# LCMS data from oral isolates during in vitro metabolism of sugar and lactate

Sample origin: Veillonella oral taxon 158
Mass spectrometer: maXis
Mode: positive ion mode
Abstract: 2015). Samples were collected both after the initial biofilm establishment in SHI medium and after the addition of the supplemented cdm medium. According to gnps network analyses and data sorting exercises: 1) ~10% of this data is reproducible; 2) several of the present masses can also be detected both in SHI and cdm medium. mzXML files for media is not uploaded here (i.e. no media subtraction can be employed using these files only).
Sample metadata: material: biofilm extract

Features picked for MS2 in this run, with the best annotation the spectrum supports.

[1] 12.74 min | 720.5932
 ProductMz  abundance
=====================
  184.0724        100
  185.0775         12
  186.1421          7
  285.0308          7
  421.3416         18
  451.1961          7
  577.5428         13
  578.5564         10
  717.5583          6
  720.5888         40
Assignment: [M+H]+ of PC O-32:0, C40H82NO7P (rule-based lipid annotation).
Peak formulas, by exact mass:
720.5888: C40H83NO7P+ precursor
421.3416: C23H50O4P+
184.0724: C5H15NO4P+

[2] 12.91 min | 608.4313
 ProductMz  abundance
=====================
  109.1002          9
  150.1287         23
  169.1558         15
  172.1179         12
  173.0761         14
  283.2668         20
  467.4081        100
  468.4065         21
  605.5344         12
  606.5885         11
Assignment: phosphatidylethanolamine; PE 26:0; C31H62NO8P; [M+H]+. Only the total of carbons and double bonds is known.
Peak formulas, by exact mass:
468.4065: C28H54NO4+
467.4081: C29H55O4+
150.1287: C10H16N+
109.1002: C8H13+

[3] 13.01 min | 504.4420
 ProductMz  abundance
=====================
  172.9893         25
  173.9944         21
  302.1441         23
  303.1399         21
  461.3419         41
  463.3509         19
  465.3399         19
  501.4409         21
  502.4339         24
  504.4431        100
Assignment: Unknown.

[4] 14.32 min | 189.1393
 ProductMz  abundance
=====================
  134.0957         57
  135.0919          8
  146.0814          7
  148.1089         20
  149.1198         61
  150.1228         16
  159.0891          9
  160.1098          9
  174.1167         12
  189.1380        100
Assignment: Composition C12H17N2+; not identified further.
Peak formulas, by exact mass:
189.1380: C12H17N2+ precursor
160.1098: C11H14N+
135.0919: C8H11N2+
134.0957: C9H12N+
